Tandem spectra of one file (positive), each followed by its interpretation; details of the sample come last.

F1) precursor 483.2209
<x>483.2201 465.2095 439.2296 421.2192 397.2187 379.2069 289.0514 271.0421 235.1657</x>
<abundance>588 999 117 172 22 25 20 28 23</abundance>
<ann>"C22H36NaO10+ precursor" "C22H34NaO9+ (H2O lost)" "C21H36NaO8+ (CO2 lost)" "C21H34NaO7+ (CH2O3 lost)" "" "" "" "" ""</ann>
Call: Likely formula C22H36O10 ([M+Na]+, ion C22H36NaO10+). Confidence 0.94. Elutes at 329 s.

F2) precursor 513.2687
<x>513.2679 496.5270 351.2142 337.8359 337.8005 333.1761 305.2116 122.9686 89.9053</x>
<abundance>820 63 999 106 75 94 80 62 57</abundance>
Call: No annotation. Elutes at 340 s.

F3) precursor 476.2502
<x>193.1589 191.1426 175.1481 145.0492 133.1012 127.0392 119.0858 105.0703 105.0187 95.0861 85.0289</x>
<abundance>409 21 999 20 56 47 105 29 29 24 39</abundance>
<ann>"C13H21O+" "" "C13H19+" "" "C10H13+" "C6H7O3+" "C9H11+" "" "" "" ""</ann>
Call: Likely formula C22H34O10 ([M+NH4]+, ion C22H38NO10+). Confidence 0.94. Elutes at 337 s.
Possible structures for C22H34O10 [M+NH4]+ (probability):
CC1=CC(=O)CC(C)(C)C1CCC(C)OC1OC(COC(=O)CC(=O)O)C(O)C(O)C1O (0.26)
none of these (0.74)

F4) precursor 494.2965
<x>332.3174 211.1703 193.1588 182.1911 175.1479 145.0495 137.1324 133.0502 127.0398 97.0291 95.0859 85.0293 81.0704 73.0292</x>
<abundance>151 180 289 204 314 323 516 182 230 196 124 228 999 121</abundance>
<ann>"C19H42NO3+" "C13H23O2+" "C13H21O+" "C12H24N+" "C13H19+" "C6H9O4+" "C10H17+" "C5H9O4+" "C6H7O3+" "C5H5O2+" "C7H11+" "C4H5O2+" "C6H9+" "C3H5O2+"</ann>
Call: Ion formula C23H44NO10+; adduct and structure open. Confidence 1.00. Elutes at 318 s.

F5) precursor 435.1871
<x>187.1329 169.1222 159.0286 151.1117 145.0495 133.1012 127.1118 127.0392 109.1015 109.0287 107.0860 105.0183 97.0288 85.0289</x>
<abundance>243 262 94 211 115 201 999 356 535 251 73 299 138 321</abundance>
<ann>"C10H19O3+" "C10H17O2+" "C6H7O5+" "C10H15O+" "C6H9O4+" "C10H13+" "C8H15O+" "C6H7O3+" "C8H13+" "C6H5O2+" "C8H11+" "C3H5O4+" "C5H5O2+" "C4H5O2+"</ann>
Call: Ion formula C19H31O11+; adduct and structure open. Confidence 0.93. Elutes at 323 s.

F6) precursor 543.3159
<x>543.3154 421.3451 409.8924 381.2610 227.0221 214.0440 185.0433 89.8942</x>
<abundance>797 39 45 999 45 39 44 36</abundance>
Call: No annotation. Elutes at 346 s.

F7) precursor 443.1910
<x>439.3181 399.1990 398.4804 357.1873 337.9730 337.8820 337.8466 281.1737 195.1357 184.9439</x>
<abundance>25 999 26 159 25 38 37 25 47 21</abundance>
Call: No confident match or formula. Elutes at 346 s.

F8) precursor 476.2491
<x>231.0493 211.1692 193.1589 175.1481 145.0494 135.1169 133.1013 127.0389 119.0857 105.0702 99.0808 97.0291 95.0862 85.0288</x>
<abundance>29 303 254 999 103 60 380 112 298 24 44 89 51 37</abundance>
<ann>"" "C13H23O2+" "C13H21O+" "C13H19+" "C6H9O4+" "C10H15+" "C10H13+" "C6H7O3+" "C9H11+" "" "C6H11O+" "C5H5O2+" "C7H11+" ""</ann>
Call: Likely formula C22H34O10 ([M+NH4]+, ion C22H38NO10+). Confidence 0.94. Elutes at 320 s.
Possible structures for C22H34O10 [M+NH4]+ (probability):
CC1=CC(=O)CC(C)(C)C1CCC(C)OC1OC(COC(=O)CC(=O)O)C(O)C(O)C1O (0.38)
CC(=O)CCC1=C(C)CC(OC2OC(COC(=O)CC(=O)O)C(O)C(O)C2O)CC1(C)C (in silico) (0.04)
none of these (0.58)

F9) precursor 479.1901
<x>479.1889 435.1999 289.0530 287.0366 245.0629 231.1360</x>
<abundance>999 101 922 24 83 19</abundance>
<ann>"C22H32NaO10+ precursor" "C21H32NaO8+ (CO2 lost)" "C9H14NaO9+" "" "C8H14NaO7+" ""</ann>
Call: Likely formula C22H32O10 ([M+Na]+, ion C22H32NaO10+). Confidence 0.99. Elutes at 337 s.
Possible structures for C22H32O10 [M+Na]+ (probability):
CC1=CC(=O)CC(C)(C)C1C=CC(C)OC1OC(COC(=O)CC(=O)O)C(O)C(O)C1O (in silico) (0.16)
CC(=O)C=CC1C(C)=CC(OC2OC(COC(=O)CC(=O)O)C(O)C(O)C2O)CC1(C)C (in silico) (0.03)
none of these (0.81)

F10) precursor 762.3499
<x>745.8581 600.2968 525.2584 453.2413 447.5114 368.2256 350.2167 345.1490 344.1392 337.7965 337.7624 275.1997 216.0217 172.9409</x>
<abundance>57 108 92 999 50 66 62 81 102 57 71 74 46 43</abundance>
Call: Unknown. Elutes at 333 s.

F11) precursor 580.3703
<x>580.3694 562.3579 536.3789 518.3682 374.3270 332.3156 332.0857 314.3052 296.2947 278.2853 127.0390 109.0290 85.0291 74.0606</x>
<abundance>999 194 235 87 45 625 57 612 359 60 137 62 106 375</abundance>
<ann>"C28H54NO11+ precursor" "C28H52NO10+ (H2O lost)" "C27H54NO9+ (CO2 lost)" "C27H52NO8+ (CH2O3 lost)" "C21H44NO4+" "C19H42NO3+" "" "C19H40NO2+" "C19H38NO+" "C19H36N+" "C6H7O3+" "C6H5O2+" "C4H5O2+" "C3H8NO+"</ann>
Call: Formula C28H53NO11 ([M+H]+), rings plus double bonds: 3. No structure assigned. Elutes at 328 s.

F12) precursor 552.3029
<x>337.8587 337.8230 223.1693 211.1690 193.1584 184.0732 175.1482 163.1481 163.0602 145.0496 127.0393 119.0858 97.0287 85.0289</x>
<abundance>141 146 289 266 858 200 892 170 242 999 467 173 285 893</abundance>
<ann>"" "" "C14H23O2+" "C13H23O2+" "C13H21O+" "C9H12O4+•" "C13H19+" "C12H19+" "C6H11O5+" "C6H9O4+" "C6H7O3+" "C9H11+" "C5H5O2+" "C4H5O2+"</ann>
Call: Likely formula C25H42O12 ([M+NH4]+, ion C25H46NO12+). Confidence 0.94. Elutes at 341 s.

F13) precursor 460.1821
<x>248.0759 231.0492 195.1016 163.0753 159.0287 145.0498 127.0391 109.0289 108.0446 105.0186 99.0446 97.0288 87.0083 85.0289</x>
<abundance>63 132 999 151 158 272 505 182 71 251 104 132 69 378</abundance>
<ann>"C9H14NO7+" "" "C11H15O3+" "C10H11O2+" "C6H7O5+" "C6H9O4+" "C6H7O3+" "C6H5O2+" "" "C3H5O4+" "C5H7O2+" "C5H5O2+" "C3H3O3+" "C4H5O2+"</ann>
Call: Likely formula C20H26O11 ([M+NH4]+, ion C20H30NO11+). Confidence 0.99. Elutes at 324 s.
Possible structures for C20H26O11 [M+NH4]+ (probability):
C=CCc1cc(OC)c(OC2OC(COC(=O)CC(=O)O)C(O)C(O)C2O)c(OC)c1 (in silico) (0.11)
none of these (0.89)

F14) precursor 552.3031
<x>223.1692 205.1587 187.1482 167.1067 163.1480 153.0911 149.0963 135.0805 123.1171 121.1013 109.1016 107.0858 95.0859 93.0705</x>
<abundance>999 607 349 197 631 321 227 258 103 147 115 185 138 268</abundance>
<ann>"C14H23O2+" "C14H21O+" "C14H19+" "C10H15O2+" "C12H19+" "C9H13O2+" "C10H13O+" "C9H11O+" "C9H15+" "C9H13+" "C8H13+" "C8H11+" "C7H11+" "C7H9+"</ann>
Call: Likely formula C25H42O12 ([M+NH4]+, ion C25H46NO12+). Confidence 0.95. Elutes at 350 s.

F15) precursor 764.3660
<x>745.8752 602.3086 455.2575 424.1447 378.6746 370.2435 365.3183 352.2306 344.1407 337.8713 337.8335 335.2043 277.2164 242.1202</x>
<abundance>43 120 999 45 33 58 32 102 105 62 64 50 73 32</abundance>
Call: No annotation. Elutes at 346 s.

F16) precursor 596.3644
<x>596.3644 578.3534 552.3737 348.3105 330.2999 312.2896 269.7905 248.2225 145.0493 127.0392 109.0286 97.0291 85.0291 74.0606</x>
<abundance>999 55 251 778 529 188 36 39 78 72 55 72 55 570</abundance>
<ann>"C28H54NO12+ precursor" "C28H52NO11+ (H2O lost)" "C27H54NO10+ (CO2 lost)" "C19H42NO4+" "C19H40NO3+" "C19H38NO2+" "" "C13H30NO3+" "C6H9O4+" "C6H7O3+" "C6H5O2+" "C5H5O2+" "C4H5O2+" "C3H8NO+"</ann>
Call: Likely formula C28H53NO12 ([M+H]+, ion C28H54NO12+). Confidence 0.86. Elutes at 320 s.

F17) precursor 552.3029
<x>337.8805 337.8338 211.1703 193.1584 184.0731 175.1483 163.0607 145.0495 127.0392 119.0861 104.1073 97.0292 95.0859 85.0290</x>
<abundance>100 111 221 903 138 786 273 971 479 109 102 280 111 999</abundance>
<ann>"" "" "C13H23O2+" "C13H21O+" "C9H12O4+•" "C13H19+" "C6H11O5+" "C6H9O4+" "C6H7O3+" "C9H11+" "" "C5H5O2+" "C7H11+" "C4H5O2+"</ann>
Call: Likely formula C25H42O12 ([M+NH4]+, ion C25H46NO12+). Confidence 0.96. Elutes at 340 s.

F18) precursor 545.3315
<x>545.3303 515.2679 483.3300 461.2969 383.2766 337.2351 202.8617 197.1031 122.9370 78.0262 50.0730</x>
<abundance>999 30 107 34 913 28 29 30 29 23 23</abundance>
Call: Unknown. Elutes at 336 s.

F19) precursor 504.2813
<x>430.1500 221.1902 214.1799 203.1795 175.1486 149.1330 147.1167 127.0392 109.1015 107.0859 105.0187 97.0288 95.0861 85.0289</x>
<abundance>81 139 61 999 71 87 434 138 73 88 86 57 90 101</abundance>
<ann>"" "C15H25O+" "C12H24NO2+" "C15H23+" "C13H19+" "C11H17+" "C11H15+" "C6H7O3+" "C8H13+" "C8H11+" "C3H5O4+" "C5H5O2+" "C7H11+" "C4H5O2+"</ann>
Call: Likely formula C24H38O10 ([M+NH4]+, ion C24H42NO10+). Likely class: Prenol lipids. Confidence 0.94. Elutes at 329 s.

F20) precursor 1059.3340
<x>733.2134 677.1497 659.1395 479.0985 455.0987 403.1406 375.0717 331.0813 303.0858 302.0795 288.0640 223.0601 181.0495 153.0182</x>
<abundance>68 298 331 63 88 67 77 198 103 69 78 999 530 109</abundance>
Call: Not annotated. Elutes at 320 s.

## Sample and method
Sample origin: Goeppertia ornata
Instrument: Orbitrap Fusion
Sample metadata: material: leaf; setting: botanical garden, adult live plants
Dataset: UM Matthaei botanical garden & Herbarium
Tags: Plant peptides
Accession: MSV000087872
